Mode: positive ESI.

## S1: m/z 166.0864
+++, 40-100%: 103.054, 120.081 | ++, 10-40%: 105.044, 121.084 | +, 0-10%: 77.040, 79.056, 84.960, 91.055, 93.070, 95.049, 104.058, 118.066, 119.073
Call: C9H11NO2, seen as [M+H]+. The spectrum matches Phenylalanine, NC(Cc1ccccc1)C(=O)O (MSI level 2). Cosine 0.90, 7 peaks. Retention 0.5 min.
Peak assignments: m/z 120.081 C8H10N+ phenylalanine immonium; m/z 118.066 C8H8N+; m/z 103.054 C8H7+; m/z 95.049 C6H7O+; m/z 93.070 C7H9+ (*Cc1ccccc1); m/z 91.055 C7H7+ benzyl/tropylium; m/z 79.056 C6H7+ (*c1ccccc1)

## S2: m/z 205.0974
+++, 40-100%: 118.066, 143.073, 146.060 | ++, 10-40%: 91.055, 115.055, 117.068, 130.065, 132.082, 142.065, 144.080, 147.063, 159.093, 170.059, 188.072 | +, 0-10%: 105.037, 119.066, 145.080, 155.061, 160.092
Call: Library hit: Tryptophan; C11H12N2O2; [M+H]+; NC(Cc1c[nH]c2ccccc12)C(=O)O. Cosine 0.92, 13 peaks. Retention 0.9 min.
Peak assignments: m/z 188.072 C11H10NO2+; m/z 159.093 C10H11N2+ tryptophan immonium; m/z 146.060 C9H8NO+; m/z 144.080 C10H10N+; m/z 142.065 C10H8N+; m/z 132.082 C9H10N+ (*Cc1c[nH]c2ccccc12); m/z 130.065 C9H8N+ indolylmethyl (quinolinium); m/z 118.066 C8H8N+ (*c1c[nH]c2ccccc12); m/z 115.055 C9H7+; m/z 91.055 C7H7+

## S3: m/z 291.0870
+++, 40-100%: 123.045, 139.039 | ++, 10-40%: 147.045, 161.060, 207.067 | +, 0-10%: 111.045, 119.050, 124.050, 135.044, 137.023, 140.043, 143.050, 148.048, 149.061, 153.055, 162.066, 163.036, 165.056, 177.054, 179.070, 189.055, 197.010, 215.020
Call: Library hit: epicatechin; C15H14O6; [M+H]+; Oc1cc(O)c2c(c1)OC(c1ccc(O)c(O)c1)C(O)C2. Ambiguous: 3`,4,4`,5,7-Pentahydroxyflavan (Oc1cc(O)c2c(c1)OC(c1ccc(O)c(O)c1)CC2O) fits too. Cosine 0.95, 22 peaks. Retention 1.6 min.
Peak assignments: m/z 207.067 C11H11O4+; m/z 189.055 C11H9O3+; m/z 179.070 C10H11O3+; m/z 165.056 C9H9O3+; m/z 161.060 C10H9O2+; m/z 153.055 C8H9O3+; m/z 147.045 C9H7O2+; m/z 143.050 C10H7O+; m/z 139.039 C7H7O3+; m/z 137.023 C7H5O3+; m/z 135.044 C8H7O2+; m/z 123.045 C7H7O2+; m/z 119.050 C8H7O+; m/z 111.045 C6H7O2+

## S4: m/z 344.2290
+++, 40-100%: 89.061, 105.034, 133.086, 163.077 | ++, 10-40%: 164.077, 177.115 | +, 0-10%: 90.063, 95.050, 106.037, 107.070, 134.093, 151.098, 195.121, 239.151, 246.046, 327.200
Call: The ion is C14H34NO8+. Class: Organooxygen compounds. Estimated probability 0.99. Retention 2.6 min.
Peak assignments: m/z 327.200 C14H31O8+; m/z 163.077 C10H11O2+; m/z 151.098 C6H15O4+; m/z 133.086 C6H13O3+; m/z 107.070 C4H11O3+; m/z 105.034 C7H5O+; m/z 95.050 C6H7O+; m/z 89.061 C4H9O2+

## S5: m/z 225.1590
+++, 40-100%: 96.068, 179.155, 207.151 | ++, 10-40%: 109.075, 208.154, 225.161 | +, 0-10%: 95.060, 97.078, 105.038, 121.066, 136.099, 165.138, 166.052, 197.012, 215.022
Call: C12H21N2O2+; most likely C12H20N2O2 as [M+H]+. No structure assigned. Class: Fatty Acyls. Estimated probability 0.98. Retention 2.8 min.
Peak assignments: m/z 225.161 C12H21N2O2+ precursor; m/z 207.151 C12H19N2O+; m/z 179.155 C11H19N2+; m/z 121.066 C8H9O+; m/z 109.075 C6H9N2+; m/z 97.078 C5H9N2+; m/z 95.060 C5H7N2+
Chance of each structure for C12H20N2O2 [M+H]+: 0.50 8-(1-methylimidazol-2-yl)octanoic acid, Cn1ccnc1CCCCCCCC(=O)O; 0.50 none of these

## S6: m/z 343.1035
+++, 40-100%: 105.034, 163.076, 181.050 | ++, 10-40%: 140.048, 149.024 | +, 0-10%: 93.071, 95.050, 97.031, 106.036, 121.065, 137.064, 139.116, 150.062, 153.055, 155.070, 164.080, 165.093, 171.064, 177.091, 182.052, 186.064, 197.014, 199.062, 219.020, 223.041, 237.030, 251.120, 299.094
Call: The ion is C15H19O9+. Estimated probability 1.00. Retention 3.4 min.
Peak assignments: m/z 199.062 C9H11O5+; m/z 181.050 C9H9O4+; m/z 163.076 C10H11O2+; m/z 155.070 C8H11O3+; m/z 153.055 C8H9O3+; m/z 149.024 C8H5O3+; m/z 121.065 C8H9O+; m/z 105.034 C7H5O+

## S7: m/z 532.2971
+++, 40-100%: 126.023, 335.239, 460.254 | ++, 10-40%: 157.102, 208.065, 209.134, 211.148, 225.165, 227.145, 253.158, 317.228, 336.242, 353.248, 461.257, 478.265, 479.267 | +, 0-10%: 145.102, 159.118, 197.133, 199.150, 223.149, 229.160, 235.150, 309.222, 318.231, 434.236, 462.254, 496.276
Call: Level 3: related to the [M+H]+ ion of a known compound, CC(CCC(=O)NCCS(=O)(=O)O)C1CCC2C3C(O)CC4CC(=O)CCC4(C)C3CC(O)C12C, with +H2O (+18.0106 Da). That gives C26H46NO8S+. Suggests water added: a hydrated form, or a less dehydrated ion of the same compound. The link is tentative. Retention 3.6 min.
Peak assignments: m/z 496.276 C26H42NO6S+; m/z 478.265 C26H40NO5S+; m/z 460.254 C26H38NO4S+; m/z 353.248 C24H33O2+; m/z 317.228 C24H29+; m/z 253.158 C18H21O+; m/z 235.150 C18H19+; m/z 229.160 C16H21O+; m/z 227.145 C16H19O+; m/z 225.165 C17H21+; m/z 223.149 C17H19+; m/z 211.148 C16H19+; m/z 209.134 C16H17+; m/z 208.065 C7H14NO4S+; m/z 199.150 C15H19+; m/z 197.133 C15H17+; m/z 159.118 C12H15+; m/z 157.102 C12H13+; m/z 145.102 C11H13+; m/z 126.023 C2H8NO3S+

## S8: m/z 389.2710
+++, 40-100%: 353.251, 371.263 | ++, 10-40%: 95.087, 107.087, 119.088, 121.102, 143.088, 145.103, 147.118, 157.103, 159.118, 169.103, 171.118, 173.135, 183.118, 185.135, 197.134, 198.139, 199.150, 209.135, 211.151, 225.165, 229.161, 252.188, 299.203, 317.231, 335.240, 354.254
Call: Level 2: 3alpha,6beta,7beta,12alpha-Tetrahydroxy-5beta-cholan-24-oic Acid | C24H40O6 | [M+H-2H2O]+ | CC(CCC(=O)O)C1CCC2C3C(O)C(O)C4CC(O)CCC4(C)C3CC(O)C12C Could also be 1beta-Hydroxycholic acid (CC(CCC(=O)O)C1CCC2C3C(O)CC4CC(O)CC(O)C4(C)C3CC(O)C12C). Class: Steroids and steroid derivatives. Retention 4.2 min.
Peak assignments: m/z 353.251 C24H33O2+; m/z 335.240 C24H31O+; m/z 317.231 C24H29+; m/z 229.161 C16H21O+; m/z 225.165 C17H21+; m/z 211.151 C16H19+; m/z 209.135 C16H17+; m/z 199.150 C15H19+; m/z 197.134 C15H17+; m/z 185.135 C14H17+; m/z 183.118 C14H15+; m/z 171.118 C13H15+; m/z 169.103 C13H13+; m/z 159.118 C12H15+; m/z 157.103 C12H13+; m/z 147.118 C11H15+; m/z 145.103 C11H13+; m/z 143.088 C11H11+; m/z 119.088 C9H11+; m/z 107.087 C8H11+; m/z 95.087 C7H11+

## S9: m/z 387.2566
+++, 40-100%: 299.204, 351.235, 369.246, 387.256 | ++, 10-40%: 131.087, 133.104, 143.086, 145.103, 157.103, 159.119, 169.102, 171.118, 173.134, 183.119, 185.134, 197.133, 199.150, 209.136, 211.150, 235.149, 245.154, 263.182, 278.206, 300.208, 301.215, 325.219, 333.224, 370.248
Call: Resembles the [M+H-2H2O]+ spectrum of 1beta-Hydroxycholic acid (CC(CCC(=O)O)C1CCC2C3C(O)CC4CC(O)CC(O)C4(C)C3CC(O)C12C, m/z 389.2686); the precursor differs by -H2. That gives C24H35O4+. Treat the relationship as a lead only. Retention 4.3 min.
Peak assignments: m/z 387.256 C24H35O4+ precursor; m/z 369.246 C24H33O3+; m/z 351.235 C24H31O2+; m/z 333.224 C24H29O+; m/z 325.219 C22H29O2+; m/z 299.204 C20H27O2+; m/z 245.154 C16H21O2+; m/z 211.150 C16H19+; m/z 199.150 C15H19+; m/z 197.133 C15H17+; m/z 185.134 C14H17+; m/z 173.134 C13H17+; m/z 171.118 C13H15+; m/z 169.102 C13H13+; m/z 157.103 C12H13+; m/z 145.103 C11H13+; m/z 143.086 C11H11+; m/z 131.087 C10H11+

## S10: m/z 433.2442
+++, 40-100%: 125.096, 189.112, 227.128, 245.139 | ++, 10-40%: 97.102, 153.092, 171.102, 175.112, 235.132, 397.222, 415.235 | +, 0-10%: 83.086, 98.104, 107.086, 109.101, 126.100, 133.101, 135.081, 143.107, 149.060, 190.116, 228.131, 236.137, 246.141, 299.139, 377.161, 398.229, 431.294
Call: Ion formula probably C21H37O9+. Retention 4.8 min.
Peak assignments: m/z 415.235 C21H35O8+; m/z 397.222 C21H33O7+; m/z 245.139 C12H21O5+; m/z 235.132 C14H19O3+; m/z 227.128 C12H19O4+; m/z 189.112 C9H17O4+; m/z 175.112 C12H15O+; m/z 171.102 C9H15O3+; m/z 153.092 C9H13O2+; m/z 149.060 C9H9O2+; m/z 143.107 C8H15O2+; m/z 135.081 C9H11O+; m/z 125.096 C8H13O+; m/z 107.086 C8H11+; m/z 97.102 C7H13+; m/z 83.086 C6H11+

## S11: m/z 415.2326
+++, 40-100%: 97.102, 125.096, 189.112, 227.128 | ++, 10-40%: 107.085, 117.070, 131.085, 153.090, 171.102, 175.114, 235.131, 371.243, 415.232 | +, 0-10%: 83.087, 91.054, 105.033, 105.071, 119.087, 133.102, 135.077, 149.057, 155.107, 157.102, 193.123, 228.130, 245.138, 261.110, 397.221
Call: The ion is C21H35O8+. Estimated probability 0.96. Retention 4.9 min.
Peak assignments: m/z 415.232 C21H35O8+ precursor; m/z 397.221 C21H33O7+; m/z 371.243 C20H35O6+; m/z 245.138 C12H21O5+; m/z 227.128 C12H19O4+; m/z 193.123 C12H17O2+; m/z 189.112 C9H17O4+; m/z 175.114 C12H15O+; m/z 171.102 C9H15O3+; m/z 157.102 C12H13+; m/z 155.107 C9H15O2+; m/z 133.102 C10H13+; m/z 131.085 C10H11+; m/z 125.096 C8H13O+; m/z 119.087 C9H11+; m/z 117.070 C9H9+; m/z 107.085 C8H11+; m/z 105.071 C8H9+; m/z 105.033 C7H5O+; m/z 97.102 C7H13+; m/z 91.054 C7H7+; m/z 83.087 C6H11+

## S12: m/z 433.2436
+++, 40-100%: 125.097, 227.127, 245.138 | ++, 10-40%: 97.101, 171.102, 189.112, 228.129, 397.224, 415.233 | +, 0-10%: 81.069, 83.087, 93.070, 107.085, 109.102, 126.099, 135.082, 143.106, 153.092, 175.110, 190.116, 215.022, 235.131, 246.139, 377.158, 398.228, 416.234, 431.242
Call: Ion formula probably C21H37O9+. Retention 4.9 min.
Peak assignments: m/z 415.233 C21H35O8+; m/z 397.224 C21H33O7+; m/z 245.138 C12H21O5+; m/z 227.127 C12H19O4+; m/z 189.112 C9H17O4+; m/z 171.102 C9H15O3+; m/z 153.092 C9H13O2+; m/z 135.082 C9H11O+; m/z 125.097 C8H13O+; m/z 107.085 C8H11+; m/z 97.101 C7H13+; m/z 83.087 C6H11+

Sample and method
Organism or sample type: Homo sapiens
Instrument: maXis
Study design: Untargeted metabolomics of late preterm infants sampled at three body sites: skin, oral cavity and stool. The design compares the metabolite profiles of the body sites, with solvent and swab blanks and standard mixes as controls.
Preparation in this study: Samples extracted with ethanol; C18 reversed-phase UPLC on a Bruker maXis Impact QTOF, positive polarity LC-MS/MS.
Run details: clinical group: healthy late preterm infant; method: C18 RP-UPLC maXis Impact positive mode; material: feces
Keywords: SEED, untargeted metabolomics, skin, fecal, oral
